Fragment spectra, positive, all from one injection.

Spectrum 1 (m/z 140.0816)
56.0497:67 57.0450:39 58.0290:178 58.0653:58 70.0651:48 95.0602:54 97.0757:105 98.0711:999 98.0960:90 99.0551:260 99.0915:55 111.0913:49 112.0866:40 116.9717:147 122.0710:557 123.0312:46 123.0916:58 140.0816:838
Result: C6H10N3O+; most likely C6H9N3O as [M+H]+. No structure assigned. (p = 0.85). Observed at 11.2 min.

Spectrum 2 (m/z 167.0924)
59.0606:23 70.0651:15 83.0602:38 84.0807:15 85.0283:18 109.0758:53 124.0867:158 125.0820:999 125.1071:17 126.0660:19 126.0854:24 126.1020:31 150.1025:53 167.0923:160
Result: C7H11N4O+; most likely C7H10N4O as [M+H]+. No structure assigned. (p = 0.95). Observed at 11.2 min.
Structure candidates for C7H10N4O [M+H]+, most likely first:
0.06 CC(=O)Nc1nc(C)nc(C)n1 (in silico)
0.05 CC(=O)Nc1nnc(C)c(C)n1 (in silico)
0.04 N-[6-(methylamino)pyrimidin-4-yl]acetamide, CNc1cc(NC(C)=O)ncn1
0.85 not listed

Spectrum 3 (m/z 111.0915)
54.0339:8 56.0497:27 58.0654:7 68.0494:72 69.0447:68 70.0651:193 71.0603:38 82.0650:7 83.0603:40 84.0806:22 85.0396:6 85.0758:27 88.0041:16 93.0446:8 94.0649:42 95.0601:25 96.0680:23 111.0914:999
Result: The ion is C6H11N2+. (p = 1.00). Observed at 11.2 min.

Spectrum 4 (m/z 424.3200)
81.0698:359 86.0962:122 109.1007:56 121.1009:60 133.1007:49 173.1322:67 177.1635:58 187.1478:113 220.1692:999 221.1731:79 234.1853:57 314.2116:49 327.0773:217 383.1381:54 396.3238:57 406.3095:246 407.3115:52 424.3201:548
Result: The ion is C28H42NO2+. (p = 0.93). Observed at 11.2 min.

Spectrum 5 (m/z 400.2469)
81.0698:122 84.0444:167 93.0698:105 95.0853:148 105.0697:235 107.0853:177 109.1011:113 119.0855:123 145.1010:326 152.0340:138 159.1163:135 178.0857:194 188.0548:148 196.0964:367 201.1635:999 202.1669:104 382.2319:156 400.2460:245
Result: [M+H]+ of C24H33NO4. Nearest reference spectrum Altersetin, CC=CC=CC1C=CC2CC(C)CCC2C1(C)C(O)=C1C(=O)C(C(C)O)N=C1O; the fit is partial, so an isomer is as likely. Could also be CC=CC=CC1C=CC2CC(C)CCC2C1(C)C(=O)c1c(O)[nH]c(C(C)O)c1O. Observed at 11.2 min.

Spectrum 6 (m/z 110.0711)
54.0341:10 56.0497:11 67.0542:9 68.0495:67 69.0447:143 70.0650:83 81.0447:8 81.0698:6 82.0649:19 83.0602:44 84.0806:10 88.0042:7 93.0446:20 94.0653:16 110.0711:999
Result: The ion is C5H8N3+. (p = 1.00). Observed at 11.3 min.

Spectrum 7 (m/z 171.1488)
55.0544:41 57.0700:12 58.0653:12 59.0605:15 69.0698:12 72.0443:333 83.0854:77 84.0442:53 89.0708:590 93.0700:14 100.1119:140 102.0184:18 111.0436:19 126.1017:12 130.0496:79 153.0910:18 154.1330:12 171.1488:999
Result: C9H19N2O+; most likely C9H18N2O as [M+H]+. No structure assigned. (p = 0.92). Observed at 11.3 min.
Structure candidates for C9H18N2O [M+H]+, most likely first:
0.14 3-Cyclohexyl-1,1-dimethylurea, CN(C)C(=O)NC1CCCCC1
0.86 not listed

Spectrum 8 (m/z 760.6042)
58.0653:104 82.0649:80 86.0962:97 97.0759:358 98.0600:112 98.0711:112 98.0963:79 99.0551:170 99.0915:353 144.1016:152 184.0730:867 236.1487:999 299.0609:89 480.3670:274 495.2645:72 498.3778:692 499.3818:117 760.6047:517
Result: Level 3: DGTS 36:4 | C46H81NO7 | [M+H]+. Sum composition; the individual chains are not resolved. Observed at 11.3 min.

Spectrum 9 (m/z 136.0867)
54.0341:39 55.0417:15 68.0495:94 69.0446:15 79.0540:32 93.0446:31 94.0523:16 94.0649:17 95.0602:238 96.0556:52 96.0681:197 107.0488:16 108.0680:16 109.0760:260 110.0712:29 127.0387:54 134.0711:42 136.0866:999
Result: The ion is C7H10N3+. (p = 0.94). Observed at 11.3 min.

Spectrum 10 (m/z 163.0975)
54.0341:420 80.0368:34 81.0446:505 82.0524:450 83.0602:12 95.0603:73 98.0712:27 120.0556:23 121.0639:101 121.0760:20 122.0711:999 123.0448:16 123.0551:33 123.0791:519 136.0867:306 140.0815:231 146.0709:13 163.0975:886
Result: The ion is C8H11N4+. (p = 1.00). Observed at 11.3 min.

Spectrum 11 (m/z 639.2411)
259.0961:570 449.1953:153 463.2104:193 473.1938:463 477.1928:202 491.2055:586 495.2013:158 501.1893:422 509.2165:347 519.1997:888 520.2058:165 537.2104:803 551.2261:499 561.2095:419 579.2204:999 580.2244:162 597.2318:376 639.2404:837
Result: C34H38O12, [M+H]+: CC(=O)OC1(C)C(=O)C2=COC3(C=C2C(=C2C(=O)C(C)(OC(C)=O)C(=O)C4=COC5(CCCC(C)O5)CC42)C1=O)CCCC(C)O3 or an isomer (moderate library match). Observed at 11.3 min.

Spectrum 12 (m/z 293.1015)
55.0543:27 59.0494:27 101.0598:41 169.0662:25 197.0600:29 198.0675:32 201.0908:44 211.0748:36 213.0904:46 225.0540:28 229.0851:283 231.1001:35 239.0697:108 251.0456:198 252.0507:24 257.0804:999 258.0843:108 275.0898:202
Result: Altenuene, C15H16O6, [M+H]+, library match (level 2). SMILES COc1cc(O)c2c(c1)C1=CC(O)C(O)CC1(C)OC2=O. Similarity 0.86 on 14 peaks. Observed at 11.3 min.

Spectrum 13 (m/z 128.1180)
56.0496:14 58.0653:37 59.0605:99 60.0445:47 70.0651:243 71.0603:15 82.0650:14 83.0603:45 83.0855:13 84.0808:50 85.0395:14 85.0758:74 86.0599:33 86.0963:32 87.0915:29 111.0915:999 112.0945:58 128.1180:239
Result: The ion is C6H14N3+. (p = 1.00). Observed at 11.3 min.
Structure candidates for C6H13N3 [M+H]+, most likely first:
0.10 2-(2-methyl-4,5-dihydroimidazol-1-yl)ethanamine, CC1=NCCN1CCN
0.90 not listed

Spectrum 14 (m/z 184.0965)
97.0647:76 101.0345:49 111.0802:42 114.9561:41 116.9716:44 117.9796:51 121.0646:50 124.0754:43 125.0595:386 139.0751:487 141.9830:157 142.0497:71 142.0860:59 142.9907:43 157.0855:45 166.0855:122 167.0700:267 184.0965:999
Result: The ion is C9H14NO3+. (p = 0.99). Observed at 11.3 min.
Structure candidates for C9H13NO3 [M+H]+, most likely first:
0.10 3-Aipta, CC(=O)C1=C(O)C(C(C)C)NC1=O
0.90 not listed

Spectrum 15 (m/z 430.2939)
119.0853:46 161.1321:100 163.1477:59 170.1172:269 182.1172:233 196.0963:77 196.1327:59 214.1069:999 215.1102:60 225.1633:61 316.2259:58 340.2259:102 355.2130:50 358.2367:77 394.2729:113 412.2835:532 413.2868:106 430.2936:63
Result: C26H39NO4, [M+H]+, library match (level 2). SMILES CCC(C)c1c(O)c(C(=O)C2C3C(C)CC(C)CC3C=CC2C2(C)OC2C)c(O)n1C No standard was run, so an isomer is possible. Observed at 11.4 min.

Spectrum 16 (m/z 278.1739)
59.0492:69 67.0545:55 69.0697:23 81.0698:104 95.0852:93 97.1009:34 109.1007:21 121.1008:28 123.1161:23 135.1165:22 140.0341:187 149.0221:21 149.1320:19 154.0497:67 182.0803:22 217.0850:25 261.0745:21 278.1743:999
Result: C16H24NO3+; most likely C16H23NO3 as [M+H]+. No structure assigned. (p = 0.95). Observed at 11.4 min.
Structure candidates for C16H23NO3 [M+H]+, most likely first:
0.11 Cordypyridone B, C=CC1(C)CC(C)CC(C)C1c1c(O)ccn(O)c1=O
0.06 CC1CC(C)C2c3c(ccn(O)c3=O)OC(C)C2(C)C1
0.05 Hypocrellutin A, CC1CC(C)C2c3c(ccn(O)c3=O)OC(C)(C1)C2C
0.04 C=CCC1CC(C)CC(C)C1c1c(O)ccn(O)c1=O
0.74 not listed

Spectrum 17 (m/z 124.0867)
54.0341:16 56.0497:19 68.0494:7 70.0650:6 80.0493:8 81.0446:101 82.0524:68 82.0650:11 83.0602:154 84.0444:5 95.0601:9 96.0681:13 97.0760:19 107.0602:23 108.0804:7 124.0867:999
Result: The ion is C6H10N3+. (p = 1.00). Observed at 11.4 min.

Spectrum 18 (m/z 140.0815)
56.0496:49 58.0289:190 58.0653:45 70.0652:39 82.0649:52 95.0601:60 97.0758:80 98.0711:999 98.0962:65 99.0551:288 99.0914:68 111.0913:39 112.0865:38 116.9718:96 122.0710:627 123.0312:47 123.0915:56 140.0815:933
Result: C6H10N3O+; most likely C6H9N3O as [M+H]+. No structure assigned. (p = 0.85). Observed at 11.4 min.

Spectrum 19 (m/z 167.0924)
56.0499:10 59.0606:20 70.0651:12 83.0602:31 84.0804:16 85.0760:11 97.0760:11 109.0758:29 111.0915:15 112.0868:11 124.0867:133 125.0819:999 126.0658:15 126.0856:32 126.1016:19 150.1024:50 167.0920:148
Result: The ion is C7H11N4O+. Class: Organonitrogen compounds. (p = 0.98). Observed at 11.4 min.

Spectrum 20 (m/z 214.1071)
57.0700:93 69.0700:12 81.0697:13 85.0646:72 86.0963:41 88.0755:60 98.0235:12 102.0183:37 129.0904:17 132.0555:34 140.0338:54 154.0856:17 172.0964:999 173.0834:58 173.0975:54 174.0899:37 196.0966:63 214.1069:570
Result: The ion is C10H16NO4+. (p = 1.00). Observed at 11.4 min.

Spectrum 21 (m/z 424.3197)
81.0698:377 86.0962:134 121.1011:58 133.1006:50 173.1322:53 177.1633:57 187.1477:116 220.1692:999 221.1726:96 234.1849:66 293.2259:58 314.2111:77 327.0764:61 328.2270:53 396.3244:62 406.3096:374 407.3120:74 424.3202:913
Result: The ion is C28H42NO2+. (p = 0.93). Observed at 11.4 min.

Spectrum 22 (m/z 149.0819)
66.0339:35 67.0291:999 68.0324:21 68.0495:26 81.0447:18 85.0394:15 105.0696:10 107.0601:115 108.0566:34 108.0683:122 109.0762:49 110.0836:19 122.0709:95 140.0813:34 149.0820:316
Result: The ion is C7H9N4+. (p = 1.00). Observed at 11.4 min.

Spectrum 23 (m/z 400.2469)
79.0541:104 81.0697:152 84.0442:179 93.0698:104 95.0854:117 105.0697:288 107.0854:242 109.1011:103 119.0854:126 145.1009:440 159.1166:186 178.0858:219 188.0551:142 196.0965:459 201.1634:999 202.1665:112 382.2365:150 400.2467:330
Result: C24H33NO4, [M+H]+: Altersetin or an isomer (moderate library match). CC=CC=CC1C=CC2CC(C)CCC2C1(C)C(O)=C1C(=O)C(C(C)O)N=C1O Could also be CC=CC=CC1C=CC2CC(C)CCC2C1(C)C(=O)c1c(O)[nH]c(C(C)O)c1O. Observed at 11.4 min.

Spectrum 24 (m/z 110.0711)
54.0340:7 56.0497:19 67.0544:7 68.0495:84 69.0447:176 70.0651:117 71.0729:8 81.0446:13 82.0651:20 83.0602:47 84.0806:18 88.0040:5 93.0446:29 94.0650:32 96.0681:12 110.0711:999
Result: The ion is C5H8N3+. (p = 1.00). Observed at 11.4 min.

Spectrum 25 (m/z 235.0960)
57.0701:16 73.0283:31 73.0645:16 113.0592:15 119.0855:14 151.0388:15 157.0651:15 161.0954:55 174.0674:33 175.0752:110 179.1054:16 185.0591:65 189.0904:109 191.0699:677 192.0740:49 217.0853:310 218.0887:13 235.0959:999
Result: The ion is C13H15O4+. (p = 1.00). Observed at 11.5 min.

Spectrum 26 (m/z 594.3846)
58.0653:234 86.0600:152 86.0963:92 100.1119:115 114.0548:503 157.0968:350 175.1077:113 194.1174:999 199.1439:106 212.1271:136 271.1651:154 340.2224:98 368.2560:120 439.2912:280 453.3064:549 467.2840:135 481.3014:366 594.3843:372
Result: C30H52N5O7+; most likely C30H51N5O7 as [M+H]+. No structure assigned. (p = 0.98). Observed at 11.5 min.
Structure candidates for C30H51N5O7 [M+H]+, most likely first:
0.10 Destruxin B, CCC(C)C1N=C(O)C2CCCN2C(=O)C(CC(C)C)OC(=O)CCN=C(O)C(C)N(C)C(=O)C(C(C)C)N(C)C1=O
0.05 Bursaphelocide-B, CCC(C)C1N=C(O)C2CCCN2C(=O)C(C(C)CC)OC(=O)CCN=C(O)C(C)N(C)C(=O)C(C(C)C)N(C)C1=O
0.85 not listed

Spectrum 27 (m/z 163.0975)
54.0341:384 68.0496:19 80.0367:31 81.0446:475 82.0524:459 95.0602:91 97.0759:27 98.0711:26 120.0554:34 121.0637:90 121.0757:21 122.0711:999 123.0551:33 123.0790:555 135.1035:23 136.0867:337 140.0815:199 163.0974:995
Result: The ion is C8H11N4+. (p = 1.00). Observed at 11.5 min.

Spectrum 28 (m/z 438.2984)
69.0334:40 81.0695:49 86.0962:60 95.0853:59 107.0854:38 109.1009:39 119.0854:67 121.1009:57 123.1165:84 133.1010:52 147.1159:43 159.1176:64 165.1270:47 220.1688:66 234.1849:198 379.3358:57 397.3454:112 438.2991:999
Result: The ion is C28H40NO3+. (p = 0.96). Observed at 11.5 min.

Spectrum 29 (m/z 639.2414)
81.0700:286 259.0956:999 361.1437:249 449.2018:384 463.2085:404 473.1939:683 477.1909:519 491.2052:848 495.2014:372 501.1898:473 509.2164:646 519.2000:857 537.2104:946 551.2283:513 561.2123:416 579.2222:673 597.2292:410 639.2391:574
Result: [M+H]+ of C34H38O12; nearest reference CC(=O)OC1(C)C(=O)C2=COC3(C=C2C(=C2C(=O)C(C)(OC(C)=O)C(=O)C4=COC5(CCCC(C)O5)CC42)C1=O)CCCC(C)O3, or a close isomer. Observed at 11.5 min.

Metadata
Source: Alternaria
MS platform: Q Exactive
Preparation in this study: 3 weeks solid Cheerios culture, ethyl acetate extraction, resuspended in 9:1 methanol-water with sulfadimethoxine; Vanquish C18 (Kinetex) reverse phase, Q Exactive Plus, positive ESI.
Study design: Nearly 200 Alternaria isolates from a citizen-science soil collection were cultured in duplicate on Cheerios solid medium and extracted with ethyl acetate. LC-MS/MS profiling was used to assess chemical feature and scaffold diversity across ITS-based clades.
Time: 3 weeks
Extract: ethyl acetate
Material: fungal culture extract
Method: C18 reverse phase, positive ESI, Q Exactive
Data set: Chemical and Genetic Fungal Diversity
Repository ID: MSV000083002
